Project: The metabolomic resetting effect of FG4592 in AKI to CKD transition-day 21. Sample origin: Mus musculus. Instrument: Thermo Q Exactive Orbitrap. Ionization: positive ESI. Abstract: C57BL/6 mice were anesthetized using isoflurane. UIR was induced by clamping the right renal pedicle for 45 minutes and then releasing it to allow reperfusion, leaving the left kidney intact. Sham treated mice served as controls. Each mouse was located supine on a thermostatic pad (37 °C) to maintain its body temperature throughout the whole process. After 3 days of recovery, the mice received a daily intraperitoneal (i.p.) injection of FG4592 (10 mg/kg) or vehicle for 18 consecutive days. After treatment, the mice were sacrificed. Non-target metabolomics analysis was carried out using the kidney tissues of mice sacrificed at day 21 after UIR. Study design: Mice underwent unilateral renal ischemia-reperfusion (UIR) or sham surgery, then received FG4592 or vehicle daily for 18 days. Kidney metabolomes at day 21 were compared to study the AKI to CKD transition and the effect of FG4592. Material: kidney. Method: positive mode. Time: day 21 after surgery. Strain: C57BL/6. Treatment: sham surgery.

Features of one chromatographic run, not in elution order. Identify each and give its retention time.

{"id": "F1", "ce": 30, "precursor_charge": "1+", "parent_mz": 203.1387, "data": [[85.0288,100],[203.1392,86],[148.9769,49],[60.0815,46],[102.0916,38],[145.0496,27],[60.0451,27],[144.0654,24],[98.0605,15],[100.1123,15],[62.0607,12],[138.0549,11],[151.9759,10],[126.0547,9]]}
Assigned ions: 85.0288 C4H5O2+, 60.0815 C3H10N+. Composition C9H19N2O3+; not identified further. Retention 2.40 min.

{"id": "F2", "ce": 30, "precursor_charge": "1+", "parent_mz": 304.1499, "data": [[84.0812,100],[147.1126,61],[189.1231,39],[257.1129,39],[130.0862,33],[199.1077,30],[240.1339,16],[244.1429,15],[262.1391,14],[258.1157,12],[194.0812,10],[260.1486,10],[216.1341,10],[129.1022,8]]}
Ion C12H22N3O6+, likely [M+H]+ of C12H21N3O6; structure open. Class: Carboxylic acids and derivatives. Retention 2.09 min.

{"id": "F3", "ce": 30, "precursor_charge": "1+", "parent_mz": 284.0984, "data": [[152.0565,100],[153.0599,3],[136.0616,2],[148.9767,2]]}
Ion C10H14N5O5+, likely [M+H]+ of C10H13N5O5; structure open. Retention 2.48 min.
Ranked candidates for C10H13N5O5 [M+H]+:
- Guanosine, Nc1nc2c(ncn2C2OC(CO)C(O)C2O)c(=O)[nH]1 0.13
- Nc1c2ncn(C3OC(CO)C(O)C3O)c2nc[n+]1[O-] 0.05
- something else 0.82

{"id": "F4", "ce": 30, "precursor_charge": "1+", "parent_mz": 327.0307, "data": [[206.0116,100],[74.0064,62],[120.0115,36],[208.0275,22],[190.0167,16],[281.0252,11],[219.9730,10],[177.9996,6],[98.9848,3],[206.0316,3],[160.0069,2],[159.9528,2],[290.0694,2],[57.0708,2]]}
Peaks explained: 219.9730 C6H6NO4S2+, 208.0275 C6H10NO5S+, 206.0116 C6H8NO5S+, 190.0167 C6H8NO4S+, 120.0115 C3H6NO2S+, 74.0064 C2H4NS+. Ion C9H15N2O7S2+, likely [M+H]+ of C9H14N2O7S2; structure open. Retention 3.51 min.
Ranked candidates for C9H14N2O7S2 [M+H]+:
- NC(CSSCC(NC(=O)CC(=O)O)C(=O)O)C(=O)O (in silico) 0.08
- NC(CSSCC(N)C(=O)OCC(=O)C(=O)O)C(=O)O (in silico) 0.07
- something else 0.85

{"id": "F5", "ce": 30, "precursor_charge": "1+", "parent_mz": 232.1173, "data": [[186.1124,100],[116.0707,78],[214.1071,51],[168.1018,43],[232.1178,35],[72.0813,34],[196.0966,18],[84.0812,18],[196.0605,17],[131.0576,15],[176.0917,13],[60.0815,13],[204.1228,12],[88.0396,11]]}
Fragment formulas: 186.1124 C9H16NO3+, 116.0707 C5H10NO2+. Composition C10H18NO5+; not identified further. Retention 2.08 min.

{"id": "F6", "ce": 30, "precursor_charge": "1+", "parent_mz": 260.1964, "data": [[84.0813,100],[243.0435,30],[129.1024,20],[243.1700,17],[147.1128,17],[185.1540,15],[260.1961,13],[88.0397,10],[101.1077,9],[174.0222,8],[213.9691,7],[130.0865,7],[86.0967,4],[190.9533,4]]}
Fragments: 129.1024 C6H13N2O+, 84.0813 C5H10N+. C12H25N3O3, [M+H]+: H-Lys-Leu-OH or an isomer (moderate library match). C(CC(C)C)(NC(=O)C(N)CCCCN)C(=O)O Could also be Lysyl-Isoleucine (CCC(C)C(NC(=O)C(N)CCCCN)C(=O)O). Retention 2.33 min.

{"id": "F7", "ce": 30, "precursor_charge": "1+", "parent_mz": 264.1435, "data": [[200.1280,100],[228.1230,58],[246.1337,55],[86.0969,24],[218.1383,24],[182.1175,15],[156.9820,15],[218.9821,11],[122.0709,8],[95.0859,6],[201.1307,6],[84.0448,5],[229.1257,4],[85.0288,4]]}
Fragments: 246.1337 C11H20NO5+, 228.1230 C11H18NO4+, 218.1383 C10H20NO4+, 200.1280 C10H18NO3+, 182.1175 C10H16NO2+, 86.0969 C5H12N+. Ion C11H22NO6+, likely [M+H]+ of C11H21NO6; structure open. Class: Carboxylic acids and derivatives. Retention 2.90 min.
Ranked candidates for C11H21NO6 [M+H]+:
- CC(C)CC(NCC(=O)C(O)C(O)CO)C(=O)O 0.19
- CC(C)CC(NCC1(O)OCC(O)C1O)C(=O)O (in silico) 0.06
- something else 0.75

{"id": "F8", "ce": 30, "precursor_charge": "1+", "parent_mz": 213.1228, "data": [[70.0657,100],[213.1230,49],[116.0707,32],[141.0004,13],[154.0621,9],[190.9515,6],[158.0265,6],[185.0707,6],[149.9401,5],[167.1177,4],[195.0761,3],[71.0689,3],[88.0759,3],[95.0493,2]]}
Fragments: 116.0707 C5H10NO2+, 70.0657 C4H8N+. Ion C10H17N2O3+, likely [M+H]+ of C10H16N2O3; structure open. Retention 2.35 min.
Ranked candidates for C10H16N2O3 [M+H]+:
- Pro-Pro, O=C(O)C1CCCN1C(=O)C1CCCN1 0.24
- 1-(2-aminopent-4-enoyl)pyrrolidine-2-carboxylic acid, C=CCC(N)C(=O)N1CCCC1C(=O)O 0.06
- something else 0.70

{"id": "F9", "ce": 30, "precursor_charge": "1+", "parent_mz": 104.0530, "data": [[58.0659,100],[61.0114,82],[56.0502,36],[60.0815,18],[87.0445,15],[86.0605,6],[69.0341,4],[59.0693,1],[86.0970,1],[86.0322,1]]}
Assigned ions: 61.0114 C2H5S+, 58.0659 C3H8N+. Composition C4H10NS+; not identified further. May be an in-source fragment. Retention 2.12 min.

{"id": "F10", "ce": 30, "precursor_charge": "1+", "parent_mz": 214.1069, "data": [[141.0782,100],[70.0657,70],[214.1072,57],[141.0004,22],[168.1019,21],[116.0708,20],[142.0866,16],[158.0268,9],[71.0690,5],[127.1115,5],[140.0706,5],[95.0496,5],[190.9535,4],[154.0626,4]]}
Assigned ions: 168.1019 C9H14NO2+, 116.0708 C5H10NO2+, 70.0657 C4H8N+. Ion C10H16NO4+, likely [M+H]+ of C10H15NO4; structure open. Retention 2.66 min.

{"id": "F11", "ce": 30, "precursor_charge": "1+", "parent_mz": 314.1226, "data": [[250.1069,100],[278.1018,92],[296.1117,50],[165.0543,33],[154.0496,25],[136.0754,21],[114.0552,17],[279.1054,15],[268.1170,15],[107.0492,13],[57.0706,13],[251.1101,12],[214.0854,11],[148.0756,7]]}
Assigned ions: 278.1018 C14H16NO5+, 250.1069 C13H16NO4+, 165.0543 C9H9O3+, 154.0496 C7H8NO3+, 136.0754 C8H10NO+, 114.0552 C5H8NO2+. Ion C14H20NO7+, likely [M+H]+ of C14H19NO7; structure open. Retention 2.18 min.
Ranked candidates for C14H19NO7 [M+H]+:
- O=C(O)C(Cc1ccc(O)cc1)NCC1(O)OCC(O)C1O (in silico) 0.08
- O=C(O)C(Cc1ccc(O)cc1)NCC(=O)C(O)C(O)CO (in silico) 0.04
- something else 0.88

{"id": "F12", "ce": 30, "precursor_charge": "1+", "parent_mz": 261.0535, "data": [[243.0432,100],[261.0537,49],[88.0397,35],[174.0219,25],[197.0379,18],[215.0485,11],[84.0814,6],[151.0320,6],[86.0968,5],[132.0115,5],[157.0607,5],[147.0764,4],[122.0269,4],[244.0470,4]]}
Main product ions: 243.0432 C9H11N2O4S+, 174.0219 C6H8NO3S+, 88.0397 C3H6NO2+. Composition C9H13N2O5S+; not identified further. Retention 2.18 min.

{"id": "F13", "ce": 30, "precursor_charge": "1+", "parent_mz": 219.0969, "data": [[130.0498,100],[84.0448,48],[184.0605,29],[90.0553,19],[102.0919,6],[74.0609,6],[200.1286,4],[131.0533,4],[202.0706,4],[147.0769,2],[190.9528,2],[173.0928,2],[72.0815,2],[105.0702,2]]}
Ion C8H15N2O5+, likely [M+H]+ of C8H14N2O5; structure open. Class: Carboxylic acids and derivatives. Retention 2.55 min.
Ranked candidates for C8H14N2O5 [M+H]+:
- N-lactoylglutamine, CC(O)C(=O)NC(CCC(N)=O)C(=O)O 0.49
- something else 0.51

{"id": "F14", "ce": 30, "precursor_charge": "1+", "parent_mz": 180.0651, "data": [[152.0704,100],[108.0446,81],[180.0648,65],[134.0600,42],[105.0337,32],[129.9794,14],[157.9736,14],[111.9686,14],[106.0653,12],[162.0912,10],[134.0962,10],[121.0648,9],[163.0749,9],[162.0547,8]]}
Fragments: 152.0704 C8H10NO2+, 134.0600 C8H8NO+, 108.0446 C6H6NO+. Ion C9H10NO3+, likely [M+H]+ of C9H9NO3; structure open. Retention 3.18 min.
Ranked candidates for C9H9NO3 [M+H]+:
- Hippuric acid, O=C(O)CNC(=O)c1ccccc1 0.10
- CC1C(=O)OCc2ccc(C=O)n21 0.10
- N-(3,4-dihydroxyphenyl)prop-2-enamide, C=CC(=O)Nc1ccc(O)c(O)c1 0.04
- something else 0.76

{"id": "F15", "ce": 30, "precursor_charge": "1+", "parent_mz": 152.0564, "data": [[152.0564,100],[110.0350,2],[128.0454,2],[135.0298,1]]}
Fragments: 135.0298 C5H3N4O+, 110.0350 C4H4N3O+. Composition C5H6N5O+; not identified further. Retention 2.03 min.

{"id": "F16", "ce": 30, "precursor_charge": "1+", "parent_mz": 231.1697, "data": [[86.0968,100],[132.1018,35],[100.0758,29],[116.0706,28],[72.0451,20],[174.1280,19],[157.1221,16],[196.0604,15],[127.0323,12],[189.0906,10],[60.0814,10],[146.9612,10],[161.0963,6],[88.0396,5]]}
Main product ions: 132.1018 C6H14NO2+, 100.0758 C5H10NO+, 86.0968 C5H12N+. Composition C11H23N2O3+; not identified further. Retention 2.54 min.

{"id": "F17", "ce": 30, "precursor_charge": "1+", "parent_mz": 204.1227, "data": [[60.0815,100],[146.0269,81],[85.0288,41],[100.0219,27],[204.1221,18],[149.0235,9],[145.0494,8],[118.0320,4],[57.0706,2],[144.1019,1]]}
Assigned ions: 145.0494 C6H9O4+, 85.0288 C4H5O2+, 60.0815 C3H10N+. Composition C9H18NO4+; not identified further. Retention 2.10 min.

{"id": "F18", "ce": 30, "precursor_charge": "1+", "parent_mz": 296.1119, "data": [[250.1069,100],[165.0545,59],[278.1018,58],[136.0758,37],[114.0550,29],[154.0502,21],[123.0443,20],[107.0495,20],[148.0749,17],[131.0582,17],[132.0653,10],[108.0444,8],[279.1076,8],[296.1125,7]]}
Main product ions: 278.1018 C14H16NO5+, 250.1069 C13H16NO4+, 165.0545 C9H9O3+. Composition C14H18NO6+; not identified further. Retention 2.27 min.

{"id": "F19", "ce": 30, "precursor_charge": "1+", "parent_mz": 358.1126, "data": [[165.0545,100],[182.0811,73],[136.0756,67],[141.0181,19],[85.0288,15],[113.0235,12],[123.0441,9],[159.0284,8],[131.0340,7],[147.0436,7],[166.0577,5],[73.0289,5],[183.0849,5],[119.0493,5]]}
Peaks explained: 182.0811 C9H12NO3+, 165.0545 C9H9O3+, 141.0181 C6H5O4+, 136.0756 C8H10NO+, 113.0235 C5H5O3+, 85.0288 C4H5O2+. Composition C15H20NO9+; not identified further. Retention 2.05 min.

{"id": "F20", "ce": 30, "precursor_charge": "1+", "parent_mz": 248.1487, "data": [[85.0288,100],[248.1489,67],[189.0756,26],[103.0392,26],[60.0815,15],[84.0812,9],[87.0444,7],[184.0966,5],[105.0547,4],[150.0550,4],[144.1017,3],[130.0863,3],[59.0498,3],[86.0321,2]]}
Losses: C3H9N (trimethylamine) to 189.0756. Characteristic ions: 85.0288 acylcarnitine marker, 60.0815 protonated trimethylamine. Lipid CAR 4:0;O (C11H21NO5, [M+H]+), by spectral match. Only the carbons, unsaturation and extra oxygens of the chain are known. Retention 2.11 min.

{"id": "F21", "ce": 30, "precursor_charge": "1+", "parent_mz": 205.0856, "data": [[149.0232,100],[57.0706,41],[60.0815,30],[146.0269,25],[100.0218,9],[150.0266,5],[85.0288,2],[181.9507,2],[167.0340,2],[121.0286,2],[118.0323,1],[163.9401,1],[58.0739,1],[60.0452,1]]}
Peaks explained: 149.0232 C8H5O3+, 57.0706 C4H9+. Composition C12H13O3+; not identified further. Retention 2.24 min.
Ranked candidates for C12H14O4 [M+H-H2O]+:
- Monobutyl phthalate, CCCCOC(=O)c1ccccc1C(=O)O 0.17
- something else 0.83

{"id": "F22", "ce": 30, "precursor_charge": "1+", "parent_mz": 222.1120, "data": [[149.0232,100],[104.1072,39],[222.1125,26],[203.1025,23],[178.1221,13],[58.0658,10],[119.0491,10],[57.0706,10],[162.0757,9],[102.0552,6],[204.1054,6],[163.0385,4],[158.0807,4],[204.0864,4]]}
Composition C12H16NO3+; not identified further. Another ion of the same compound would help confirm this. Retention 2.37 min.

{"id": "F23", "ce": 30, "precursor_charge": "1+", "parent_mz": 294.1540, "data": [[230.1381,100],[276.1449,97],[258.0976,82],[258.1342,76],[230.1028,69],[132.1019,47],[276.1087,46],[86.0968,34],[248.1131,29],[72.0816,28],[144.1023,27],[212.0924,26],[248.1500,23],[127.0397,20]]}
Fragments: 276.1449 C12H22NO6+, 230.1381 C11H20NO4+. Ion C12H24NO7+, likely [M+H]+ of C12H23NO7; structure open. Class: Carboxylic acids and derivatives. Retention 2.84 min.

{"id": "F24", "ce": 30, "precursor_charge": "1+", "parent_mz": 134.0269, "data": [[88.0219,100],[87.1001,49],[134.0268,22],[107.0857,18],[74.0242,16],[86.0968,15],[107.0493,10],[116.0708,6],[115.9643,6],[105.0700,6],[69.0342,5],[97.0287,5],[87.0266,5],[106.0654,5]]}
Assigned ions: 88.0219 C3H6NS+, 74.0242 C2H4NO2+, 69.0342 C4H5O+. Ion C4H8NO2S+, likely [M+H]+ of C4H7NO2S; structure open. Retention 2.88 min.
Ranked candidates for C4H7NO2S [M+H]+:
- Thiazolidine-4-carboxylic acid, O=C(O)C1CSCN1 0.49
- 2-amino-4-sulfanylidenebutanoic acid, NC(CC=S)C(=O)O 0.05
- 3,4-dihydro-2H-1,3-thiazole-1-carboxylic acid, O=C(O)S1=CCNC1 0.03
- something else 0.43

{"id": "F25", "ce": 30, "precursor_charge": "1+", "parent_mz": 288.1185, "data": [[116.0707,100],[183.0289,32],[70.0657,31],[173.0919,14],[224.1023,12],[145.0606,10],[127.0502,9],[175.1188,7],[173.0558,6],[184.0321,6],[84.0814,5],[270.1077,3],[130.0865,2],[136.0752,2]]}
Main product ions: 183.0289 C8H7O5+, 173.0919 C7H13N2O3+, 145.0606 C5H9N2O3+, 127.0502 C5H7N2O2+, 116.0707 C5H10NO2+, 70.0657 C4H8N+. Ion C11H18N3O6+, likely [M+H]+ of C11H17N3O6; structure open. Retention 2.15 min.
Ranked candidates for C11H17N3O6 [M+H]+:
- Asp-Gly-Pro, NC(CC(=O)O)C(=O)NCC(=O)N1CCCC1C(=O)O 0.27
- NC(CC(=O)NCC(=O)N1CCCC1C(=O)O)C(=O)O (in silico) 0.09
- something else 0.64

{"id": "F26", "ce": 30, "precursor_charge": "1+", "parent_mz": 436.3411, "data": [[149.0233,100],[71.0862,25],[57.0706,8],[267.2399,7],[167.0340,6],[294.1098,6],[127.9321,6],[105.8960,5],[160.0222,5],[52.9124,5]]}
Fragment formulas: 167.0340 C8H7O4+, 149.0233 C8H5O3+, 71.0862 C5H11+, 57.0706 C4H9+. Ion C26H46NO4+, likely [M+NH4]+ of C26H42O4; structure open. Retention 2.95 min.
Ranked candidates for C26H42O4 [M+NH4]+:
- Dinonyl phthalate, CCCCCCCCCOC(=O)c1ccccc1C(=O)OCCCCCCCCC 0.11
- Octyl decyl phthalate, CCCCCCCCCCOC(=O)c1ccccc1C(=O)OCCCCCCCC 0.05
- 1-O-heptyl 2-O-undecyl benzene-1,2-dicarboxylate, CCCCCCCCCCCOC(=O)c1ccccc1C(=O)OCCCCCCC 0.04
- bis(2-ethylheptyl) benzene-1,2-dicarboxylate, CCCCCC(CC)COC(=O)c1ccccc1C(=O)OCC(CC)CCCCC 0.03
- something else 0.77

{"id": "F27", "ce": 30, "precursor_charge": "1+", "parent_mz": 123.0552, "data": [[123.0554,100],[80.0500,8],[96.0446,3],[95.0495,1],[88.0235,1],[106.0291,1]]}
Assigned ions: 106.0291 C6H4NO+, 96.0446 C5H6NO+, 80.0500 C5H6N+. Composition C6H7N2O+; not identified further. Retention 2.36 min.

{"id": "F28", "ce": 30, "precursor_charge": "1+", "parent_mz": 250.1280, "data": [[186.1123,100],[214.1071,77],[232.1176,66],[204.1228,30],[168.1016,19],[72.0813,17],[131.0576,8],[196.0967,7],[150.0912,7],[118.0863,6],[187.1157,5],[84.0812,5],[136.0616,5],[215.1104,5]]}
Assigned ions: 232.1176 C10H18NO5+, 214.1071 C10H16NO4+, 204.1228 C9H18NO4+, 186.1123 C9H16NO3+, 168.1016 C9H14NO2+, 72.0813 C4H10N+. Ion C10H20NO6+, likely [M+H]+ of C10H19NO6; structure open. Retention 2.06 min.
Ranked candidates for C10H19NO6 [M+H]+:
- CC(C)C(NCC1(O)OCC(O)C1O)C(=O)O (in silico) 0.14
- CC(C)C(NCC(=O)C(O)C(O)CO)C(=O)O 0.13
- O=C(O)CCCCNCC1(O)OCC(O)C1O 0.04
- something else 0.69

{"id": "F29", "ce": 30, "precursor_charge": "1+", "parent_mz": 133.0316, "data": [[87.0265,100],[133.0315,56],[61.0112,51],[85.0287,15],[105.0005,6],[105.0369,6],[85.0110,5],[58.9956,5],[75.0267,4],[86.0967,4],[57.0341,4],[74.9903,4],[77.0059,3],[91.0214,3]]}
Main product ions: 87.0265 C4H7S+, 61.0112 C2H5S+. Composition C5H9O2S+; not identified further. Retention 2.06 min.

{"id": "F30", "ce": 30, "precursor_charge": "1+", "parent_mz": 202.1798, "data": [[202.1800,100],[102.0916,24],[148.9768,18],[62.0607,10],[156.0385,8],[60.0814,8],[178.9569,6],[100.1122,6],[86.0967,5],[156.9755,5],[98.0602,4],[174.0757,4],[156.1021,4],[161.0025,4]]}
Peaks explained: 102.0916 C5H12NO+, 100.1122 C6H14N+, 62.0607 C2H8NO+, 60.0814 C3H10N+. Composition C11H24NO2+; not identified further. Retention 2.47 min.
